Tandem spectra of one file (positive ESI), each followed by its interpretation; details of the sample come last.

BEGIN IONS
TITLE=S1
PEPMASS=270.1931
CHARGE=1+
270.193 100 precursor
263.115 1
253.167 5 C12H21N4O2+ (loss of NH3)
252.137 1
242.214 1
228.167 1
227.117 1
213.171 1
212.143 2
211.145 35 C11H19N2O2+ (loss of CH5N3)
211.112 1
210.161 1
184.153 1
183.150 15 C10H19N2O+ (loss of C2H5N3O)
182.157 1
166.123 1
166.093 1
141.104 3
139.080 1
138.127 3 C9H16N+
129.102 1
113.107 2 C6H13N2+
98.095 1
98.060 7 C5H8NO+
86.095 2 C5H12N+
85.041 1
END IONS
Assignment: Ion C12H24N5O2+, likely [M+H]+ of C12H23N5O2; structure open. Class: Carboxylic acids and derivatives. Estimated probability 0.95. Retention 0.8 min.
Structure candidates for C12H23N5O2 [M+H]+, most likely first: cyclo(L-Leu-Arg), CC(C)CC1NC(=O)C(CCCNC(=N)N)NC1=O 0.44 | CCC(C)C1NC(=O)C(CCCNC(=N)N)NC1=O (in silico) 0.07 | something else 0.49

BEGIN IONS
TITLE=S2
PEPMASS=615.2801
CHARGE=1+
615.281 100 precursor
613.247 3
597.274 3
578.789 2
466.229 3
451.185 2
417.084 2
392.139 2
378.161 3
376.155 6
369.172 7
358.146 4 C20H24NO3S+
337.196 2
333.156 2
286.141 3
268.144 2
249.115 3
248.116 8
247.111 46
240.136 8
181.097 5 C9H13N2O2+
150.059 4
139.091 3
130.104 3
129.101 17 C6H13N2O+
127.094 2
102.055 2 C4H8NO2+
84.081 5 C5H10N+
END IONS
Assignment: Ion C26H43N6O9S+, likely [M+H]+ of C26H42N6O9S; structure open. Estimated probability 0.92. Retention 1.4 min.
Structure candidates for C26H42N6O9S [M+H]+, most likely first: CSCCC(NC(=O)C1CCCN1C(=O)C(CCC(=O)O)NC(=O)C(CCCCN)NC(=O)C1CCC(=O)N1)C(=O)O (in silico) 0.23 | something else 0.77

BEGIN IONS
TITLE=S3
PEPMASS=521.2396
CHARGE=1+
262.126 14
261.124 100 C14H17N2O3+
233.130 3
155.082 13 C7H11N2O2+
154.078 5
137.076 3
136.077 20
113.071 2
107.049 5 C7H7O+
END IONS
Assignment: The ion is C28H33N4O6+. Class: Carboxylic acids and derivatives. Estimated probability 1.00. Retention 1.5 min.

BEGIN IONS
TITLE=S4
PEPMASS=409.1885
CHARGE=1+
206.102 4
205.098 53 C11H13N2O2+
189.075 9
188.071 100 C11H10NO2+
170.062 3
159.091 4 C10H11N2+
147.064 3
146.060 26 C9H8NO+
144.081 8 C10H10N+
143.072 5
132.081 4
118.065 10 C8H8N+
117.058 3
END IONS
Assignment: The ion is C22H25N4O4+. Class: Indoles and derivatives. Estimated probability 0.99. Retention 0.8 min.

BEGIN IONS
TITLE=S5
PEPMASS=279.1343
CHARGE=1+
279.133 22 precursor
156.075 2
137.077 7
136.076 100 C8H10NO+
121.064 3 C8H9O+
120.051 3
119.050 8
117.071 7
116.070 53 C5H10NO2+
114.057 6
91.054 13 C7H7+
86.058 2
84.082 3
END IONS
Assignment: [M+H]+ of C14H18N2O4. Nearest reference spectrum tyrosyl-proline, c1(CC(N)C(=O)N2CCCC2C(=O)O)ccc(O)cc1; the fit is partial, so an isomer is as likely. (Organic acids and derivatives > Carboxylic acids and derivatives). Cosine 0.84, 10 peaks. Retention 0.7 min.

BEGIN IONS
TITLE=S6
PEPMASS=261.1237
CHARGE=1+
261.124 100 precursor
244.097 1
233.127 4 C13H17N2O2+ (loss of CO)
188.107 1 C12H14NO+ (loss of C2H3NO2)
155.082 10 C7H11N2O2+
154.073 7 C7H10N2O2+•
147.044 2 C9H7O2+
137.079 2
136.076 37 C8H10NO+ tyrosine immonium
119.049 3 C8H7O+
113.069 3
108.053 2
107.049 15 C7H7O+ hydroxybenzyl
98.060 5 C5H8NO+
91.055 2
END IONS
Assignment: cyclo(tyrosyl-prolyl), C14H16N2O3, [M+H]+, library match (level 2). SMILES O=C1C(Cc2ccc(O)cc2)N=C(O)C2CCCN12. Belongs to Carboxylic acids and derivatives. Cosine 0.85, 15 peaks. Retention 1.5 min.

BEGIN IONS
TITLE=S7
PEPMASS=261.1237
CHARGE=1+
261.123 100 precursor
241.122 1
233.129 7 C13H17N2O2+ (loss of CO)
232.074 1
215.116 1
205.135 2
188.099 1
170.070 1
156.083 1
155.081 10 C7H11N2O2+
154.074 7 C7H10N2O2+•
153.067 1
147.047 2
137.079 3
136.076 34 C8H10NO+
120.080 1
120.059 1
119.049 1 C8H7O+
113.071 3 C5H9N2O+
108.055 1
107.049 14 C7H7O+
98.062 3
91.053 1 C7H7+
86.096 1
END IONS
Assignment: Tentative: cyclo(tyrosyl-prolyl) (C14H16N2O3, [M+H]+), C1CCN2C(=O)C(Cc3ccc(O)cc3)N=C(O)C12, or a close isomer. Class: Organic acids and derivatives > Carboxylic acids and derivatives. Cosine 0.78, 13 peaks. Retention 1.4 min.

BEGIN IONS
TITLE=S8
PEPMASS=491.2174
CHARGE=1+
489.234 2
488.755 2
488.680 2
429.223 2
427.214 2
392.173 3
377.181 2
376.187 5
360.126 3
341.184 3
331.125 2
283.116 2
264.073 4
263.070 19
261.124 3
247.044 4
246.041 5 C9H12NO5S+
230.159 16
229.154 100 C11H21N2O3+
217.130 2
183.149 5 C10H19N2O+
182.046 27
171.077 8 C7H11N2O3+
157.060 3
101.024 6
88.038 3
84.046 2
END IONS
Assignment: Ion C20H35N4O8S+, likely [M+H]+ of C20H34N4O8S; structure open. Class: Polypeptides. Estimated probability 0.92. Retention 1.4 min.
Structure candidates for C20H34N4O8S [M+H]+, most likely first: CC(C)CC(NC(=O)C1CCCN1C(=O)C(CC(=O)O)NC(=O)C(N)CCS(C)=O)C(=O)O (in silico) 0.06 | CCC(C)C(NC(=O)C1CCCN1C(=O)C(CCS(C)=O)NC(=O)C(N)CC(=O)O)C(=O)O (in silico) 0.05 | something else 0.89

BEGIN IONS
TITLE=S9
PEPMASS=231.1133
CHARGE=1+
231.114 40 precursor
215.089 4
214.087 41 C13H12NO2+ (loss of NH3)
189.076 3
188.071 20 C11H10NO2+ (loss of C2H5N)
169.087 3
168.080 14 C12H10N+ (loss of CH5NO2)
167.072 5
159.101 11
158.097 100 C11H12N+ (loss of C2H3NO2)
157.087 5
156.080 6 C11H10N+ (loss of C2H5NO2)
154.065 6 C11H8N+ (loss of C2H7NO2)
146.058 3
144.080 5 C10H10N+ (loss of C3H5NO2)
143.073 15 C10H9N+•
142.067 2
130.065 18 C9H8N+ indolylmethyl (quinolinium)
128.045 2
115.055 3
102.054 2 C4H8NO2+
END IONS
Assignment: Level 2: Tetrahydroharman-3-carboxylic acid | C13H14N2O2 | [M+H]+ | c1ccc2c3c([nH]c2c1)C(C)NC(C(=O)O)C3. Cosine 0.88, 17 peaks. Retention 1.7 min.

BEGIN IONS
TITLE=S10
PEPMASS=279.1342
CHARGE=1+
279.135 34 precursor
277.171 3
263.115 2
262.110 4
260.151 2
147.047 4
137.079 13
136.076 100 C8H10NO+ tyrosine immonium
136.052 2
129.103 3
119.049 10 C8H7O+
117.075 5
116.071 91 C5H10NO2+
114.056 3
110.070 2
91.054 13 C7H7+ benzyl/tropylium
84.083 3
END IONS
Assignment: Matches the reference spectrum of tyrosyl-proline. Formula C14H18N2O4, ion [M+H]+, structure NC(Cc1ccc(O)cc1)C(=O)N1CCCC1C(=O)O. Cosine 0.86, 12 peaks. Retention 0.6 min.

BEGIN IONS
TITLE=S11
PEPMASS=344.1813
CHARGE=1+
344.178 54 precursor
323.177 9
322.847 30
320.146 21
316.839 13
288.151 29
249.132 9 C11H21O6+ (loss of C4H5N3)
247.133 16 C13H17N3O2+•
245.167 11
244.166 40 C11H22N3O3+
240.126 16
230.118 15 C14H16NO2+
229.123 13
227.104 66 C10H15N2O4+
226.128 11 C8H20NO6+
213.127 12 C13H15N3+•
199.104 10
151.086 10 C8H11N2O+
147.113 17 C6H15N2O2+
130.082 15
129.102 30 C6H13N2O+
120.082 18
116.071 13 C5H10NO2+
111.071 10
110.072 100 C5H8N3+
86.096 15 C5H12N+
84.081 77 C5H10N+
84.045 12 C4H6NO+
END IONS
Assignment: Ion C15H26N3O6+, likely [M+H]+ of C15H25N3O6; structure open. Estimated probability 0.90. Retention 0.7 min.

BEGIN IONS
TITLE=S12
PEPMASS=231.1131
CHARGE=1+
231.113 41 precursor
215.090 5
214.087 41 C13H12NO2+ (loss of NH3)
189.074 3
188.071 29 C11H10NO2+ (loss of C2H5N)
187.121 3 C12H15N2+ (loss of CO2)
185.105 2
170.097 3 C12H12N+ (loss of CH3NO2)
168.081 16 C12H10N+ (loss of CH5NO2)
167.071 6
159.099 13
158.096 100 C11H12N+ (loss of C2H3NO2)
157.087 9
156.080 5 C11H10N+ (loss of C2H5NO2)
154.063 5
146.061 4 C9H8NO+ (loss of C4H7NO)
144.080 4 C10H10N+ (loss of C3H5NO2)
143.072 19 C10H9N+•
130.065 13 C9H8N+ indolylmethyl (quinolinium)
129.070 2
128.066 2
118.065 6 C8H8N+
117.057 2
END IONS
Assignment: C13H14N2O2, seen as [M+H]+. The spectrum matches Tetrahydroharman-3-carboxylic acid, CC1NC(C(=O)O)Cc2c1[nH]c1ccccc21 (MSI level 2). Class: Alkaloids and derivatives / Harmala alkaloids. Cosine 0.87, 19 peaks. Retention 1.6 min.

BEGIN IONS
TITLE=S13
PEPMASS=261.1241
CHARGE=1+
261.124 100 precursor
233.129 4 C13H17N2O2+ (loss of CO)
155.082 10 C7H11N2O2+
154.074 7 C7H10N2O2+•
153.063 1
147.043 2 C9H7O2+
137.078 3
136.076 36 C8H10NO+
119.049 3 C8H7O+
113.072 2 C5H9N2O+
108.054 1
107.049 14 C7H7O+
98.060 7 C5H8NO+
91.054 2 C7H7+
END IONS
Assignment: [M+H]+ of C14H16N2O3. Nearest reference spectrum cyclo(tyrosyl-prolyl), O=C1C(Cc2ccc(O)cc2)N=C(O)C2CCCN12; the fit is partial, so an isomer is as likely. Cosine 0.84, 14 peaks. Retention 1.5 min.

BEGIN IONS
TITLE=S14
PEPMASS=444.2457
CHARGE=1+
442.225 4
436.679 2
420.157 2
416.221 7
401.441 2
314.158 2
285.034 2
260.118 3
246.129 3
245.127 12
244.129 100 C10H18N3O4+
230.114 6
227.100 4
201.118 4
189.098 2
173.128 6 C8H17N2O2+
155.083 2
147.077 11
136.071 2
133.060 3
130.049 12 C5H8NO3+
128.094 2
110.072 5 C5H8N3+
86.090 3
86.060 4
83.054 2
END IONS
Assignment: Ion C19H34N5O7+, likely [M+H]+ of C19H33N5O7; structure open. Estimated probability 0.94. Retention 0.9 min.
Structure candidates for C19H33N5O7 [M+H]+, most likely first: CCC(C)C(NC(=O)C(N)CO)C(=O)N1CCCC1C(=O)NC(CCC(N)=O)C(=O)O (in silico) 0.13 | CC(C)CC(NC(=O)C(N)CO)C(=O)N1CCCC1C(=O)NC(CCC(N)=O)C(=O)O (in silico) 0.06 | something else 0.81

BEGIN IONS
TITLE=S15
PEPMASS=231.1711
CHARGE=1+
214.120 3
202.076 4
200.095 4
191.069 5
186.988 6
185.162 4
185.093 3
173.081 7
165.994 5
160.971 5
141.055 4
139.124 8
130.098 5
130.044 3
129.104 3
125.093 5
124.079 5
123.079 4 C8H11O+
116.071 6 C5H10NO2+
111.094 5
110.057 3
98.983 4
91.050 3
90.946 3
87.100 5
86.096 100 C5H12N+
85.028 8 C4H5O2+
END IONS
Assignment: Ion C11H23N2O3+, likely [M+H]+ of C11H22N2O3; structure open. Class: Carboxylic acids and derivatives. Estimated probability 0.93. Retention 0.7 min.

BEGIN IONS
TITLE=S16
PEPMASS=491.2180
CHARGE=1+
488.288 3
488.240 4
474.168 3
445.196 5
427.214 7
426.458 5
421.768 4
347.683 3
310.166 5
304.053 3
263.068 19
246.044 6 C9H12NO5S+
244.125 4
230.162 11
229.155 100 C11H21N2O3+
183.149 7 C10H19N2O+
182.045 49 C8H8NO4+
181.063 10
176.037 7 C6H10NO3S+
171.076 9 C7H11N2O3+
169.145 3
165.039 4 C5H9O6+
164.035 4
148.042 3
136.041 7
126.051 6
123.046 3
101.021 4
END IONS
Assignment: Ion C20H35N4O8S+, likely [M+H]+ of C20H34N4O8S; structure open. Class: Polypeptides. Estimated probability 0.93. Retention 1.4 min.

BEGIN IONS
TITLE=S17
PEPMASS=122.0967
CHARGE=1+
106.074 27
105.070 100 C8H9+ (loss of NH3)
END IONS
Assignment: The ion is C8H12N+. Class: Benzene and substituted derivatives. Estimated probability 1.00. Retention 1.7 min.

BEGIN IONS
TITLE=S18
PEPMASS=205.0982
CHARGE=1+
205.098 6 precursor
189.075 10
188.071 100 C11H10NO2+ (loss of NH3)
170.061 3 C11H8NO+ (loss of H2O + NH3)
159.092 7 C10H11N2+ (loss of CH2O2)
147.063 2
146.060 26 C9H8NO+ (loss of C2H5NO)
144.081 8 C10H10N+ (loss of CH3NO2)
143.073 6
142.066 3 C10H8N+ (loss of CH5NO2)
132.081 5 C9H10N+ (loss of C2H3NO2)
130.066 3 C9H8N+ (loss of C2H5NO2)
118.066 13 C8H8N+ (loss of C3H5NO2)
117.058 3
115.054 3 C9H7+ (loss of C2H6N2O2)
END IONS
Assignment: Tryptophan, C11H12N2O2, [M+H]+, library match (level 2). SMILES c12ccccc1[nH]cc2CC(N)C(=O)O Alternative with the same formula: O=C(O)CNCc1c[nH]c2ccccc12. Belongs to Indoles and derivatives. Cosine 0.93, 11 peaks. Retention 0.8 min.

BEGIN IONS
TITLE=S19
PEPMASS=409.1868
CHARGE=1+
206.100 4
205.097 44 C11H13N2O2+
189.073 8
188.070 100 C11H10NO2+
170.061 4 C11H8NO+
159.089 5
147.061 6
146.060 29 C9H8NO+
144.080 11 C10H10N+
143.073 5
142.065 3
132.080 3
130.065 3
118.065 8 C8H8N+
117.057 3
115.055 3
END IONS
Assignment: The ion is C22H25N4O4+. Class: Indoles and derivatives. Estimated probability 0.99. Retention 0.8 min.
Structure candidates for C11H12N2O2 [2M+H]+, most likely first: Tryptophan, NC(Cc1c[nH]c2ccccc12)C(=O)O 0.30 | something else 0.70

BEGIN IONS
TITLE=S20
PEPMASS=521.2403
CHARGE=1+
262.127 14
261.125 100
155.082 8 C7H11N2O2+
154.076 3
136.076 18 C8H10NO+
107.049 5 C7H7O+
END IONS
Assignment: The ion is C28H33N4O6+. Estimated probability 1.00. Retention 1.5 min.

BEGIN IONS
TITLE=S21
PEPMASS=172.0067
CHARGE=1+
172.005 100 precursor
160.082 4
153.996 56 C6H4NO2S+ (loss of H2O)
132.044 4
129.995 17 C4H4NO2S+ (loss of C2H2O)
111.982 7
86.096 5
84.959 4
78.996 3
END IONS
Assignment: Ion C6H6NO3S+, likely [M+H]+ of C6H5NO3S; structure open. Estimated probability 0.97. Retention 1.3 min.
Structure candidates for C6H5NO3S [M+H]+, most likely first: 2-acetyl-1,3-thiazole-4-carboxylic acid, CC(=O)c1nc(C(=O)O)cs1 0.45 | something else 0.55

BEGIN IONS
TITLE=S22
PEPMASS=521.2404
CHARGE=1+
262.126 13
261.124 100 C14H17N2O3+
233.132 2
155.082 5 C7H11N2O2+
154.073 4
136.076 12 C8H10NO+
END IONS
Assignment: The ion is C28H33N4O6+. Class: Carboxylic acids and derivatives. Estimated probability 1.00. Retention 1.5 min.

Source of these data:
Source given for the study: Homo sapiens
Acquired on: maXis
Method: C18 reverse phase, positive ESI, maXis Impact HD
Medium: reinforced clostridial medium
Strain: Enterococcus faecium E417
Material: culture supernatant
Extract: SPE, 100% methanol elution
Setting: anaerobic
Dataset: HMP cultures full set
Tags: bacteria, cultures, gut
